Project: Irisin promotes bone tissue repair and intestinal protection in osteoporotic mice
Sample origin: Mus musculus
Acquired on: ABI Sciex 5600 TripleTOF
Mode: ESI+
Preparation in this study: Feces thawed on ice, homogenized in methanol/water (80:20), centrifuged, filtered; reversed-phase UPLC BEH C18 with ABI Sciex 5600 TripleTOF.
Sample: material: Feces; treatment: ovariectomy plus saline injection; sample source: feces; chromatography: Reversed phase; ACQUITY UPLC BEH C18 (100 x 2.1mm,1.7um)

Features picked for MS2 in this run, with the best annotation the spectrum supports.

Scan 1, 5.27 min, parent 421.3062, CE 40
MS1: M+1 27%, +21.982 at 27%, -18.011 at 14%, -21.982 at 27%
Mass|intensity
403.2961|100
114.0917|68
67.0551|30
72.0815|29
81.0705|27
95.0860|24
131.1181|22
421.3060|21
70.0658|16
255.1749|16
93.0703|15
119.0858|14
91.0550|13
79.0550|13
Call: Likely formula C24H40N2O4 ([M+H]+, ion C24H41N2O4+). Confidence 0.80.
Annotated peaks: 67.0551 C5H7+ | 70.0658 C4H8N+ | 72.0815 C4H10N+ | 79.0550 C6H7+ | 81.0705 C6H9+ | 91.0550 C7H7+ | 93.0703 C7H9+ | 95.0860 C7H11+ | 114.0917 C6H12NO+ | 119.0858 C9H11+ | 131.1181 C6H15N2O+ | 403.2961 C24H39N2O3+ | 421.3060 C24H41N2O4+ precursor

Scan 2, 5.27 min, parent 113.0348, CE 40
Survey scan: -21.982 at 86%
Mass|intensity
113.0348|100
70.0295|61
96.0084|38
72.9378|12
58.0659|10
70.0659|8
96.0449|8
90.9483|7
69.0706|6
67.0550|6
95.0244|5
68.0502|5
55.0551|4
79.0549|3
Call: Likely formula C4H4N2O2 ([M+H]+, ion C4H5N2O2+). Class: Diazines. Confidence 0.99.
Possible structures for C4H4N2O2 [M+H]+ (probability): 0.34 Uracil, O=c1cc[nH]c(=O)[nH]1 | 0.66 other
Annotated peaks: 70.0295 C3H4NO+ | 95.0244 C4H3N2O+ | 96.0084 C4H2NO2+ | 113.0348 C4H5N2O2+ precursor

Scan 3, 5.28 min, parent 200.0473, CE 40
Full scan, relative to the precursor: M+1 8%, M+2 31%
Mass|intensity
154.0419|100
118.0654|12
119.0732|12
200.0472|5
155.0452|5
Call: Neutral formula C9H10ClNO2 ([M+H]+); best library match Fenclonine, SMILES NC(Cc1ccc(Cl)cc1)C(=O)O.
Annotated peaks: 118.0654 C8H8N+ | 119.0732 C8H9N+• | 154.0419 C8H9ClN+ | 200.0472 C9H11ClNO2+ precursor

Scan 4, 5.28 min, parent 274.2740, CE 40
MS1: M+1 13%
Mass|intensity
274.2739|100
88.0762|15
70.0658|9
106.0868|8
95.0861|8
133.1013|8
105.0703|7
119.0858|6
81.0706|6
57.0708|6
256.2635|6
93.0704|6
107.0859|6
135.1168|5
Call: Ion formula C16H36NO2+; adduct and structure open. Class: Fatty Acyls. Confidence 1.00.
Annotated peaks: 57.0708 C4H9+ | 81.0706 C6H9+ | 93.0704 C7H9+ | 95.0861 C7H11+ | 107.0859 C8H11+ | 135.1168 C10H15+ | 256.2635 C16H34NO+ | 274.2739 C16H36NO2+ precursor

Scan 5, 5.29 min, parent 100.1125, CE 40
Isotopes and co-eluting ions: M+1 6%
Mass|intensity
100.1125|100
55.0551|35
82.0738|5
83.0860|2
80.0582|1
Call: Ion formula C6H14N+; adduct and structure open. Confidence 1.00.
Annotated peaks: 55.0551 C4H7+ | 83.0860 C6H11+ | 100.1125 C6H14N+ precursor

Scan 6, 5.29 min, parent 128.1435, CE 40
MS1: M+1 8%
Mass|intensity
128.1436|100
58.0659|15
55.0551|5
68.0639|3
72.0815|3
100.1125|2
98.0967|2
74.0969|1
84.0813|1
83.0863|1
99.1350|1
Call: Ion formula C8H18N+; adduct and structure open. Confidence 1.00.
Annotated peaks: 55.0551 C4H7+ | 58.0659 C3H8N+ | 72.0815 C4H10N+ | 74.0969 C4H12N+ | 83.0863 C6H11+ | 84.0813 C5H10N+ | 98.0967 C6H12N+ | 100.1125 C6H14N+ | 128.1436 C8H18N+ precursor

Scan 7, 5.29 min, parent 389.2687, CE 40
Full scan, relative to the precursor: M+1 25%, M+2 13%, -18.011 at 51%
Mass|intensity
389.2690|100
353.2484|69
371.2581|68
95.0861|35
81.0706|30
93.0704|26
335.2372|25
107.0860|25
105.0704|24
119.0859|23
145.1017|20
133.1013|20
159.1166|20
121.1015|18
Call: Ion formula C24H37O4+; adduct and structure open. Confidence 1.00.
Annotated peaks: 81.0706 C6H9+ | 93.0704 C7H9+ | 95.0861 C7H11+ | 105.0704 C8H9+ | 107.0860 C8H11+ | 119.0859 C9H11+ | 121.1015 C9H13+ | 133.1013 C10H13+ | 145.1017 C11H13+ | 159.1166 C12H15+ | 335.2372 C24H31O+ | 353.2484 C24H33O2+ | 371.2581 C24H35O3+ | 389.2690 C24H37O4+ precursor

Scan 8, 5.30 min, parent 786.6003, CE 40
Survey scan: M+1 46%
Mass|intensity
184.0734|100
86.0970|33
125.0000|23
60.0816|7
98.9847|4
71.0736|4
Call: PC 36:2, C44H84NO8P, [M+H]+; phosphatidylcholine by its class-specific fragments.
Annotated peaks: 60.0816 C3H10N+ | 86.0970 C5H12N+ | 98.9847 H4O4P+ | 125.0000 C2H6O4P+ | 184.0734 C5H15NO4P+

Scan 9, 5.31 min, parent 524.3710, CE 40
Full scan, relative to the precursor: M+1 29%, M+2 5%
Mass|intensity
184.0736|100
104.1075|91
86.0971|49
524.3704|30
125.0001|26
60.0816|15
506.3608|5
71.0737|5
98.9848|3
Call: LPC 18:0, C26H54NO7P, [M+H]+; lysophosphatidylcholine by its class-specific fragments.
Annotated peaks: 60.0816 C3H10N+ | 86.0971 C5H12N+ | 104.1075 C5H14NO+ | 125.0001 C2H6O4P+ | 184.0736 C5H15NO4P+ | 506.3608 C26H53NO6P+ | 524.3704 C26H55NO7P+ precursor

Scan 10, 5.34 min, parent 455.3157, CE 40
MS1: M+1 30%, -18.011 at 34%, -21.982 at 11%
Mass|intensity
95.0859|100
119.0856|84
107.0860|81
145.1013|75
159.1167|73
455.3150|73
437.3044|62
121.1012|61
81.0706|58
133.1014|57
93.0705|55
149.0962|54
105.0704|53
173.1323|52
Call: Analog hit: Asiatic Acid | CC1CCC2(C(=O)O)CCC3(C)C(=CCC4C5(C)CC(O)C(O)C(C)(CO)C5CCC43C)C2C1C | [M+H-H2O]+ | delta -16.0313 | -CH4. That gives C29H43O4+. The formula is firmer than the structure.
Annotated peaks: 81.0706 C6H9+ | 93.0705 C7H9+ | 95.0859 C7H11+ | 105.0704 C8H9+ | 107.0860 C8H11+ | 119.0856 C9H11+ | 121.1012 C9H13+ | 133.1014 C10H13+ | 145.1013 C11H13+ | 159.1167 C12H15+ | 173.1323 C13H17+ | 455.3150 C29H43O4+ precursor

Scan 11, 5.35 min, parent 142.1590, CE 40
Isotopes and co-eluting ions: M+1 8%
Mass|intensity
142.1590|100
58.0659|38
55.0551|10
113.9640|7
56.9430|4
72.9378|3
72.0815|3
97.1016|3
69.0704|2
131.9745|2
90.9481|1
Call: Ion formula C9H20N+; adduct and structure open. Confidence 0.99.
Annotated peaks: 55.0551 C4H7+ | 58.0659 C3H8N+ | 69.0704 C5H9+ | 72.0815 C4H10N+ | 97.1016 C7H13+ | 142.1590 C9H20N+ precursor

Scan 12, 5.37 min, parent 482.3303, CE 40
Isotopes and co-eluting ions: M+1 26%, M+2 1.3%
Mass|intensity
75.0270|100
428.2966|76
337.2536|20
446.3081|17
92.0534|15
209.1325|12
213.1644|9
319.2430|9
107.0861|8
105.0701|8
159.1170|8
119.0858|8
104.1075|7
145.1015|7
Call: Likely formula C27H47NO4S ([M+H]+, ion C27H48NO4S+). Confidence 0.99.
Possible structures for C27H47NO4S [M+H]+ (probability): 0.45 CSCCNC(=O)CCC(C)C1CCC2C3C(O)CC4CC(O)CCC4(C)C3CC(O)C12C | 0.14 CSCCNC(=O)CCC(C)C1CCC2C3C(O)C(O)C4CC(O)CCC4(C)C3CCC12C | 0.03 CSCCNC(=O)CCC(C)C1C(O)CC2C3C(O)CC4CC(O)CCC4(C)C3CCC21C (in silico) | 0.38 other
Annotated peaks: 75.0270 C3H7S+ | 92.0534 C3H10NS+ | 104.1075 C5H14NO+ | 105.0701 C8H9+ | 107.0861 C8H11+ | 119.0858 C9H11+ | 145.1015 C11H13+ | 159.1170 C12H15+ | 209.1325 C16H17+ | 213.1644 C16H21+ | 319.2430 C24H31+ | 337.2536 C24H33O+

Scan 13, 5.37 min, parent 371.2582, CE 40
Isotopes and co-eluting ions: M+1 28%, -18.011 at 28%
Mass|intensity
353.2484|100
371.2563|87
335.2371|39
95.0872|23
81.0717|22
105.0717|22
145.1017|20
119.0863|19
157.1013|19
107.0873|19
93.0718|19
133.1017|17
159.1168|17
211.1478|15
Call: No confident match or formula.

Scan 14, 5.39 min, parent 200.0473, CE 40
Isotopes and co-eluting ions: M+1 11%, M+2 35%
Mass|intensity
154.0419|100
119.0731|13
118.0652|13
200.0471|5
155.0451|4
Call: [M+H]+ of Fenclonine (C9H10ClNO2); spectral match. c1cc(Cl)ccc1CC(N)C(=O)O.
Annotated peaks: 118.0652 C8H8N+ | 119.0731 C8H9N+• | 154.0419 C8H9ClN+ | 200.0471 C9H11ClNO2+ precursor

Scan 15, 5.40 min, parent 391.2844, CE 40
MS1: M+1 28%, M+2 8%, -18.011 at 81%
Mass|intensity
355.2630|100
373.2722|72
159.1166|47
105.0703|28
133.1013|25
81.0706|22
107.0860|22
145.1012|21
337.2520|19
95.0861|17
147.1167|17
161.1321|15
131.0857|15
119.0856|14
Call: Likely formula C24H38O4 ([M+H]+, ion C24H39O4+). Confidence 0.81.
Possible structures for C24H38O4 [M+H]+ (probability): 0.09 CC(CCC(=O)O)C1CCC2C3CC(=O)C4CC(O)CCC4(C)C3CCC12C | 0.05 3beta,7beta-Dihydroxychol-5-en-24-oic Acid, CC(CCC(=O)O)C1CCC2C3C(O)C=C4CC(O)CCC4(C)C3CCC12C | 0.86 other
Annotated peaks: 81.0706 C6H9+ | 95.0861 C7H11+ | 105.0703 C8H9+ | 107.0860 C8H11+ | 119.0856 C9H11+ | 131.0857 C10H11+ | 133.1013 C10H13+ | 145.1012 C11H13+ | 147.1167 C11H15+ | 159.1166 C12H15+ | 161.1321 C12H17+ | 355.2630 C24H35O2+

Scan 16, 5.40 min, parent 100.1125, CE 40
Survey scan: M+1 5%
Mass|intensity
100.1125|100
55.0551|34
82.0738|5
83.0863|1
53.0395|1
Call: Ion formula C6H14N+; adduct and structure open. Confidence 1.00.
Annotated peaks: 55.0551 C4H7+ | 100.1125 C6H14N+ precursor

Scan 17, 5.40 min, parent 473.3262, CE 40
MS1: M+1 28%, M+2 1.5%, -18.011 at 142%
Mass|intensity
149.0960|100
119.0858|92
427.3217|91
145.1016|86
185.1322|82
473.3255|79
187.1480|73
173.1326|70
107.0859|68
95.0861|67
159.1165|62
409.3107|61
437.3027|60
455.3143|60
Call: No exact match. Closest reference: Asiatic Acid, CC1CCC2(C(=O)O)CCC3(C)C(=CCC4C5(C)CC(O)C(O)C(C)(CO)C5CCC43C)C2C1C ([M+H-H2O]+ 471.3469), shifted by +1.9793 (+O -CH2). That gives C29H45O5+. The scaffold is a hypothesis.
Annotated peaks: 95.0861 C7H11+ | 107.0859 C8H11+ | 119.0858 C9H11+ | 145.1016 C11H13+ | 149.0960 C10H13O+ | 159.1165 C12H15+ | 173.1326 C13H17+ | 187.1480 C14H19+ | 409.3107 C28H41O2+ | 427.3217 C28H43O3+ | 473.3255 C29H45O5+ precursor

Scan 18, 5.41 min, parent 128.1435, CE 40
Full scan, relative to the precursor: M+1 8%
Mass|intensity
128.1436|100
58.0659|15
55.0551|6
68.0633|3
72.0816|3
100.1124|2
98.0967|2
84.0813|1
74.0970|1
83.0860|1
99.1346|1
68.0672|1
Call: Ion formula C8H18N+; adduct and structure open. Confidence 1.00.
Annotated peaks: 55.0551 C4H7+ | 58.0659 C3H8N+ | 72.0816 C4H10N+ | 74.0970 C4H12N+ | 83.0860 C6H11+ | 84.0813 C5H10N+ | 98.0967 C6H12N+ | 100.1124 C6H14N+ | 128.1436 C8H18N+ precursor

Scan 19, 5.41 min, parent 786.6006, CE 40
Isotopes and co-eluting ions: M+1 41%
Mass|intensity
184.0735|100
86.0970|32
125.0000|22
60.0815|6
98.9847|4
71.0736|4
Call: Level 3: PC 36:2 | C44H84NO8P | [M+H]+.
Annotated peaks: 60.0815 C3H10N+ | 86.0970 C5H12N+ | 125.0000 C2H6O4P+ | 184.0735 C5H15NO4P+

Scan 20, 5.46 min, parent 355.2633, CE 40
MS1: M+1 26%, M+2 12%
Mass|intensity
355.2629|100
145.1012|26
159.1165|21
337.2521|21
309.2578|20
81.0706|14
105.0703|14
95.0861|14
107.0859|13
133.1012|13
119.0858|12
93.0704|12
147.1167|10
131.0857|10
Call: Ion formula C24H35O2+; adduct and structure open. Possibly formed in the source. Confidence 1.00.
Annotated peaks: 81.0706 C6H9+ | 93.0704 C7H9+ | 95.0861 C7H11+ | 105.0703 C8H9+ | 107.0859 C8H11+ | 119.0858 C9H11+ | 131.0857 C10H11+ | 133.1012 C10H13+ | 145.1012 C11H13+ | 147.1167 C11H15+ | 159.1165 C12H15+ | 309.2578 C23H33+ | 355.2629 C24H35O2+ precursor

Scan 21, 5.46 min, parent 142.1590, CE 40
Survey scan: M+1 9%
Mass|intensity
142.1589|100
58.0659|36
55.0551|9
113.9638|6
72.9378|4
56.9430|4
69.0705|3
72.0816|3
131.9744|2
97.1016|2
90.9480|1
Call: Ion formula C9H20N+; adduct and structure open. Confidence 0.99.
Annotated peaks: 55.0551 C4H7+ | 58.0659 C3H8N+ | 69.0705 C5H9+ | 72.0816 C4H10N+ | 97.1016 C7H13+ | 142.1589 C9H20N+ precursor

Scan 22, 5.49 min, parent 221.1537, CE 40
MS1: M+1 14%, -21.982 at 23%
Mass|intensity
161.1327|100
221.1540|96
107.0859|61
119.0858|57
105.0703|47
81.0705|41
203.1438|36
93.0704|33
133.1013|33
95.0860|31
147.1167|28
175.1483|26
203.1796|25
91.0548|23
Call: Ion formula C14H21O2+; adduct and structure open. Confidence 1.00.
Annotated peaks: 81.0705 C6H9+ | 91.0548 C7H7+ | 93.0704 C7H9+ | 95.0860 C7H11+ | 105.0703 C8H9+ | 107.0859 C8H11+ | 119.0858 C9H11+ | 133.1013 C10H13+ | 147.1167 C11H15+ | 161.1327 C12H17+ | 175.1483 C13H19+ | 203.1438 C14H19O+ | 221.1540 C14H21O2+ precursor

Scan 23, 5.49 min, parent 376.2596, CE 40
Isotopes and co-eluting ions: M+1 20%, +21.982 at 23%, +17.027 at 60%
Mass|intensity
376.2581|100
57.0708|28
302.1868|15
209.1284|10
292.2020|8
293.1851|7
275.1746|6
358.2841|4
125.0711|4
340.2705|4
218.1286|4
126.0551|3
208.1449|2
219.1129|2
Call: Unknown.

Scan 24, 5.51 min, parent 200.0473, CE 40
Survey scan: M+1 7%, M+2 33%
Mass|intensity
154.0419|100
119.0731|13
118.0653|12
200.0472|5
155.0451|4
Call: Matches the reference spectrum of Fenclonine. Formula C9H10ClNO2, ion [M+H]+, structure NC(Cc1ccc(Cl)cc1)C(=O)O.
Annotated peaks: 118.0653 C8H8N+ | 119.0731 C8H9N+• | 154.0419 C8H9ClN+ | 200.0472 C9H11ClNO2+ precursor

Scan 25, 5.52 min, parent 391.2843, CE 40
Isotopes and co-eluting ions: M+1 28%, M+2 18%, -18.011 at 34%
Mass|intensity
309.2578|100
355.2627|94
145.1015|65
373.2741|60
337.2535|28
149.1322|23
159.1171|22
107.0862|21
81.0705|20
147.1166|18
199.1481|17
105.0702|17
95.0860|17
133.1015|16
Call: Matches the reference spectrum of 12-Ketolithocholic acid. Formula C24H38O4, ion [M+H]+, structure CC(CCC(=O)O)C1CCC2C3CCC4CC(O)CCC4(C)C3CC(=O)C12C.
Annotated peaks: 81.0705 C6H9+ | 95.0860 C7H11+ | 105.0702 C8H9+ | 107.0862 C8H11+ | 133.1015 C10H13+ | 145.1015 C11H13+ | 147.1166 C11H15+ | 149.1322 C11H17+ | 159.1171 C12H15+ | 199.1481 C15H19+ | 309.2578 C23H33+ | 337.2535 C24H33O+ | 373.2741 C24H37O3+

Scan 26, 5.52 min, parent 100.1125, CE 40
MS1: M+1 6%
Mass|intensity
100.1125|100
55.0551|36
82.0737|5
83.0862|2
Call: Ion formula C6H14N+; adduct and structure open. Confidence 1.00.
Annotated peaks: 55.0551 C4H7+ | 83.0862 C6H11+ | 100.1125 C6H14N+ precursor

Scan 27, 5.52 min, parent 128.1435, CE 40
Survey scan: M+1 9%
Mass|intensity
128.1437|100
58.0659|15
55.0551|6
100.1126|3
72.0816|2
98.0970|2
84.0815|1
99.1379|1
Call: Ion formula C8H18N+; adduct and structure open. Confidence 1.00.
Annotated peaks: 55.0551 C4H7+ | 58.0659 C3H8N+ | 72.0816 C4H10N+ | 84.0815 C5H10N+ | 98.0970 C6H12N+ | 100.1126 C6H14N+ | 128.1437 C8H18N+ precursor

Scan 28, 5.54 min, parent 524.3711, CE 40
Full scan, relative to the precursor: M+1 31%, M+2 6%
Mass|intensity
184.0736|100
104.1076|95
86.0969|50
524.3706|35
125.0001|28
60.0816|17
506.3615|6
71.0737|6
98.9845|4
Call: LPC 18:0, C26H54NO7P, [M+H]+; lysophosphatidylcholine by its class-specific fragments.
Annotated peaks: 60.0816 C3H10N+ | 86.0969 C5H12N+ | 104.1076 C5H14NO+ | 125.0001 C2H6O4P+ | 184.0736 C5H15NO4P+ | 506.3615 C26H53NO6P+ | 524.3706 C26H55NO7P+ precursor

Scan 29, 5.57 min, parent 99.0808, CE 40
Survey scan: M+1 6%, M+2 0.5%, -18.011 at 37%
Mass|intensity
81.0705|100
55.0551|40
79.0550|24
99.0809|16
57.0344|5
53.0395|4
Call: Ion formula C6H11O+; adduct and structure open. Confidence 1.00.
Annotated peaks: 55.0551 C4H7+ | 57.0344 C3H5O+ | 81.0705 C6H9+ | 99.0809 C6H11O+ precursor

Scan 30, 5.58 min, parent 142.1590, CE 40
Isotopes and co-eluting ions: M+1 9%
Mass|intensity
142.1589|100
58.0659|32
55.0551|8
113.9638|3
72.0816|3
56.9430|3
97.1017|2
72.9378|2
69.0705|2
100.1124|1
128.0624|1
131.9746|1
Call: Ion formula C9H20N+; adduct and structure open. Confidence 0.99.
Annotated peaks: 55.0551 C4H7+ | 58.0659 C3H8N+ | 69.0705 C5H9+ | 72.0816 C4H10N+ | 97.1017 C7H13+ | 142.1589 C9H20N+ precursor

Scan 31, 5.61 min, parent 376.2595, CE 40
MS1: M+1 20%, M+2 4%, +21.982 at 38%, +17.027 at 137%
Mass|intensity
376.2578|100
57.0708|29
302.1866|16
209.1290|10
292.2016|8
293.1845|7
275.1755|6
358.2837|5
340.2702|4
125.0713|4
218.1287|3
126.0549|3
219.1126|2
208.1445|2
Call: Not annotated.

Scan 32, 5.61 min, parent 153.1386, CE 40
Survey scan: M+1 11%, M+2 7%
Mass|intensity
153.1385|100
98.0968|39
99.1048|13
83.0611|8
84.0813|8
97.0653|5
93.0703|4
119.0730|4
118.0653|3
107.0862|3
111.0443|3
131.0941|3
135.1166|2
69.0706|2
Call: Ion formula C9H17N2+; adduct and structure open. Confidence 0.94.
Annotated peaks: 69.0706 C5H9+ | 83.0611 C4H7N2+ | 84.0813 C5H10N+ | 93.0703 C7H9+ | 98.0968 C6H12N+ | 107.0862 C8H11+ | 153.1385 C9H17N2+ precursor

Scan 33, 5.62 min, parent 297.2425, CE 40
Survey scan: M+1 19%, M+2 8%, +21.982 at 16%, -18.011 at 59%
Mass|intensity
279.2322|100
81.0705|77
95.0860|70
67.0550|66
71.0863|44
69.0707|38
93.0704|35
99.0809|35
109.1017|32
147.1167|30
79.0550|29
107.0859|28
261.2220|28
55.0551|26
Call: Ion formula C18H33O3+; adduct and structure open. Confidence 1.00.
Annotated peaks: 55.0551 C4H7+ | 67.0550 C5H7+ | 69.0707 C5H9+ | 71.0863 C5H11+ | 79.0550 C6H7+ | 81.0705 C6H9+ | 93.0704 C7H9+ | 95.0860 C7H11+ | 99.0809 C6H11O+ | 107.0859 C8H11+ | 109.1017 C8H13+ | 147.1167 C11H15+ | 261.2220 C18H29O+ | 279.2322 C18H31O2+
